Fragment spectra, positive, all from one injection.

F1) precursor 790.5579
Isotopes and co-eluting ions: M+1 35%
> 86.0971 55 C5H12N+
> 102.1282 72 C6H16N+
> 184.0733 1000 C5H15NO4P+
Call: Ion C42H81NO10P+, likely [M+H]+ of C42H80NO10P; structure open. Class: Glycerophospholipids. tR 12.7 min. CE 30.

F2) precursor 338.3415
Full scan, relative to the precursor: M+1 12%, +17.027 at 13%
> 55.0551 258 C4H7+
> 57.0708 540 C4H9+
> 60.0816 566
> 67.0550 264 C5H7+
> 69.0706 585 C5H9+
> 71.0863 360 C5H11+
> 74.0972 453
> 81.0705 521 C6H9+
> 83.0862 966 C6H11+
> 85.1018 253 C6H13+
> 95.0860 550 C7H11+
> 97.0653 331 C6H9O+
> 97.1017 1000 C7H13+
> 100.0762 273 C5H10NO+
> 101.0601 278
> 102.1281 417
> 109.1016 420 C8H13+
> 111.0810 273 C7H11O+
> 111.1171 458 C8H15+
> 114.0916 320 C6H12NO+
> 121.1013 333 C9H13+
> 125.0963 215 C8H13O+
> 128.1071 259 C7H14NO+
> 135.1169 369 C10H15+
> 149.1325 309 C11H17+
> 303.3044 295 C22H39+ (loss of H2O + NH3)
> 321.3151 272 C22H41O+ (loss of NH3)
> 338.3415 659 precursor
Call: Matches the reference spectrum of FA 22:1 amide: C22H43NO, ion [M+H]+. Double-bond position and branching are not determined. (fatty acid amide). tR 13.3 min. CE 30.

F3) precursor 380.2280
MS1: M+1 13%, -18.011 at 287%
> 55.0550 104 C4H7+
> 57.0343 102 C3H5O+
> 57.0707 40 C4H9+
> 59.0500 75 C3H7O+
> 60.0816 667 C3H10N+
> 67.0549 34
> 69.0706 34
> 71.0498 40 C4H7O+
> 73.0655 39
> 74.0971 736 C4H12N+
> 79.0549 21
> 83.0498 26
> 85.1017 81 C6H13+
> 88.1126 105 C5H14N+
> 95.0859 34
> 97.0653 320 C6H9O+
> 99.0446 188 C5H7O2+
> 99.0810 29
> 101.0602 172 C5H9O2+
> 102.1282 1000 C6H16N+
> 111.0808 87 C7H11O+
> 113.0600 160 C6H9O2+
> 115.0758 40 C6H11O2+
> 123.0805 91 C8H11O+
> 131.0702 25
Call: Best ion formula, uncertain: C17H34NO8+. This ion alone may not settle the call. tR 12.0 min. CE 30.

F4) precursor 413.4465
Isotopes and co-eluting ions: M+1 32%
> 60.0816 42 C3H10N+
> 85.1018 74 C6H13+
> 88.1127 36
> 102.1281 1000 C6H16N+
> 123.0417 35
> 312.3259 202 C20H42NO+
Call: Formula only (level 4): C26H56N2O, [M+H]+. tR 13.2 min. CE 30.

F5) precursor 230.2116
> 60.0816 76 C3H10N+
> 72.0815 24
> 100.1126 31
> 107.0859 26
> 109.0651 32
> 111.0808 23
> 112.1124 24
> 121.1015 23
> 137.0961 20
> 149.1326 25
> 153.0912 26
> 154.1590 120 C10H20N+ (loss of C3H8O2)
> 155.0704 79
> 167.1432 25
> 170.1540 28
> 177.0908 21
> 177.1277 41
> 184.1696 48 C11H22NO+ (loss of C2H6O)
> 195.1017 29
> 195.1381 139
> 202.1802 70 C11H24NO2+ (loss of C2H4)
> 212.1648 53
> 212.2009 1000 C13H26NO+ (loss of H2O)
> 213.1121 34
> 213.1485 23
> 230.2116 66 precursor
Call: The ion is C13H28NO2+. tR 13.6 min. CE 30.

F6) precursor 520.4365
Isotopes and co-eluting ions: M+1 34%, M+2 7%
> 60.0816 26
> 74.0971 23
> 85.1018 121 C6H13+
> 88.1126 148 C5H14N+
> 102.1281 1000 C6H16N+
Call: Level 4: C32H58NO4+. tR 13.4 min. CE 30.

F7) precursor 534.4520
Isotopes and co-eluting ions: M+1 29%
> 60.0816 86 C3H10N+
> 74.0971 94 C4H12N+
> 85.1018 105 C6H13+
> 88.1127 78 C5H14N+
> 97.0653 21
> 102.1282 1000 C6H16N+
Call: Formula only (level 4): ion C33H60NO4+; adduct uncertain. tR 13.3 min. CE 30.

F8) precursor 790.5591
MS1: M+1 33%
> 60.0815 25
> 86.0969 63 C5H12N+
> 102.1281 42 C6H16N+
> 184.0733 1000 C5H15NO4P+
Call: Ion C42H81NO10P+, likely [M+H]+ of C42H80NO10P; structure open. Class: Glycerophospholipids. tR 13.4 min. CE 30.

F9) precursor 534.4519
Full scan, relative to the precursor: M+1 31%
> 60.0816 55 C3H10N+
> 74.0971 45 C4H12N+
> 85.1018 114 C6H13+
> 88.1127 98 C5H14N+
> 102.1282 1000 C6H16N+
Call: Level 4: C33H60NO4+. tR 13.8 min. CE 30.

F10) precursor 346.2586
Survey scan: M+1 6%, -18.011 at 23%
> 60.0816 290 C3H10N+
> 74.0971 467 C4H12N+
> 85.1018 90 C6H13+
> 88.1126 192 C5H14N+
> 97.0653 45 C6H9O+
> 99.0445 39
> 102.1281 1000 C6H16N+
> 111.0808 24
> 113.0600 53 C6H9O2+
> 123.0806 20
Call: Best ion formula, uncertain: C18H36NO5+. tR 13.0 min. CE 30.

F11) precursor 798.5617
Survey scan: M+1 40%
> 86.0970 73 C5H12N+
> 102.1281 43 C6H16N+
> 184.0733 1000 C5H15NO4P+
Call: Lipid PC 36:4;O (C44H80NO9P, [M+H]+); chains and positions are not fixed. tR 13.3 min. CE 30.

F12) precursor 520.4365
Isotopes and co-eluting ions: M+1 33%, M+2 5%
> 85.1018 127 C6H13+
> 88.1126 26
> 102.1281 1000 C6H16N+
Call: Formula only (level 4): ion C32H58NO4+; adduct uncertain. tR 12.9 min. CE 30.

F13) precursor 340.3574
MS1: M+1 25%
> 102.1282 40 C6H16N+
> 284.2946 1000 C18H38NO+ (loss of C4H8)
> 340.3573 339 precursor
Call: The ion is C22H46NO+. tR 14.0 min. CE 30.

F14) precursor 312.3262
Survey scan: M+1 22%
> 59.0499 10 C3H7O+
> 60.0816 5 C3H10N+
> 74.0971 18 C4H12N+
> 88.1126 12 C5H14N+
> 91.0548 12
> 102.1282 25 C6H16N+
> 312.3259 1000 precursor
Call: The ion is C20H42NO+. tR 13.1 min. CE 30.

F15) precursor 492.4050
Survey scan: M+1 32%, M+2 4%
> 57.0707 36
> 60.0816 97
> 74.0971 682
> 85.1018 140 C6H13+
> 88.1127 111
> 99.0446 20
> 102.1282 1000
Call: Best ion formula, uncertain: C30H54NO4+. tR 12.6 min. CE 30.

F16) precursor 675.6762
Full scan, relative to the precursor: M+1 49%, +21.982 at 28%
> 57.0707 431 C4H9+
> 67.0550 164 C5H7+
> 69.0706 551 C5H9+
> 71.0863 372 C5H11+
> 81.0705 488 C6H9+
> 83.0861 839 C6H11+
> 85.1018 247 C6H13+
> 95.0860 531 C7H11+
> 97.0653 170 C6H9O+
> 97.1017 840 C7H13+
> 100.0761 236 C5H10NO+
> 109.1015 409 C8H13+
> 111.0808 210 C7H11O+
> 111.1172 560 C8H15+
> 114.0917 357 C6H12NO+
> 121.1014 301 C9H13+
> 123.1171 253 C9H15+
> 125.0963 159 C8H13O+
> 125.1327 196 C9H17+
> 128.1071 247 C7H14NO+
> 135.1169 418 C10H15+
> 139.1118 156 C9H15O+
> 142.1226 190 C8H16NO+
> 149.1325 336 C11H17+
> 163.1481 241 C12H19+
> 303.3045 557 C22H39+
> 321.3151 585 C22H41O+
> 338.3416 1000 C22H44NO+
Call: The ion is C44H87N2O2+. Class: Fatty Acyls. tR 13.6 min. CE 30.

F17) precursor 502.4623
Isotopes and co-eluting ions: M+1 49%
> 60.0816 60 C3H10N+
> 68.9992 59
> 74.0971 83 C4H12N+
> 85.1018 90 C6H13+
> 88.1127 186 C5H14N+
> 102.1282 1000 C6H16N+
Call: Formula only (level 4): C33H59NO2, [M+H]+. tR 13.2 min. CE 30.

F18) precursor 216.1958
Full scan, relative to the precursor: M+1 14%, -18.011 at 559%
> 69.0706 41 C5H9+
> 72.0451 45 C3H6NO+
> 83.0861 41 C6H11+
> 97.0654 73 C6H9O+
> 101.0601 43 C5H9O2+
> 109.1015 56 C8H13+
> 111.0444 52
> 123.0806 41
> 124.0840 37
> 126.1277 37
> 135.1168 46 C10H15+ (loss of C2H11NO2)
> 140.1434 216 C9H18N+ (loss of C3H8O2)
> 153.0911 51
> 153.1273 39 C10H17O+ (loss of C2H9NO)
> 155.0703 42
> 156.1383 61 C9H18NO+ (loss of C3H8O)
> 163.0753 51
> 163.1117 48
> 170.1539 165 C10H20NO+ (loss of C2H6O)
> 173.0808 47
> 180.1382 58
> 181.0860 51
> 181.1224 118
> 188.1645 246 C10H22NO2+ (loss of C2H4)
> 198.1490 200
> 198.1853 954 C12H24NO+ (loss of H2O)
> 199.0962 104
> 216.1958 1000 precursor
Call: Ion C12H26NO2+, likely [M+H]+ of C12H25NO2; structure open. tR 13.4 min. CE 30.

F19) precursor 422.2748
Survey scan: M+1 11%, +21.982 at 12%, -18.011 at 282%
> 57.0707 28
> 59.0612 43
> 60.0816 789
> 69.9921 27
> 71.0862 29
> 74.0971 133
> 85.1018 99 C6H13+
> 88.1126 229
> 97.0653 69 C6H9O+
> 99.0445 61 C5H7O2+
> 101.0602 31
> 102.1282 1000
> 103.1315 24
> 115.0757 36
> 123.0805 28
Call: Level 4: C20H40NO8+. tR 12.6 min. CE 30.

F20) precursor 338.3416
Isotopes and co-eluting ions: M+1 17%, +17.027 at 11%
> 57.0707 721 C4H9+
> 60.0816 782
> 69.0706 616 C5H9+
> 71.0862 354 C5H11+
> 74.0971 527
> 81.0704 546 C6H9+
> 83.0862 1000 C6H11+
> 88.1127 391
> 93.0705 199 C7H9+
> 95.0859 535 C7H11+
> 97.0651 354 C6H9O+
> 97.1016 937 C7H13+
> 101.0601 270
> 102.1281 653
> 109.1015 437 C8H13+
> 111.0809 345 C7H11O+
> 111.1172 365 C8H15+
> 114.0918 230 C6H12NO+
> 121.1014 414 C9H13+
> 123.1170 227 C9H15+
> 125.0963 230 C8H13O+
> 135.1167 331 C10H15+
> 139.1118 208 C9H15O+
> 149.1324 233 C11H17+
> 163.1482 218 C12H19+
> 303.3043 232 C22H39+ (loss of H2O + NH3)
> 321.3144 120 C22H41O+ (loss of NH3)
> 338.3413 589 precursor
Call: [M+H]+ of C22H43NO. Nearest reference: FA 22:1 amide; the fit is partial. (fatty acid amide). tR 12.8 min. CE 30.

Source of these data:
Organism or sample type: Homo sapiens
Acquired on: Thermo Q Exactive Orbitrap
Run details: material: pancreatic cancer cells; extract: methanol/MTBE/water lipid extraction (upper MTBE phase); strain: MiaPaCa-2; chromatography: Reversed phase; Cadenza CD-C18 HPLC column (3.0 μm) 2.0 mm i.d. x 150 mm length (Imtakt, CD025)
Data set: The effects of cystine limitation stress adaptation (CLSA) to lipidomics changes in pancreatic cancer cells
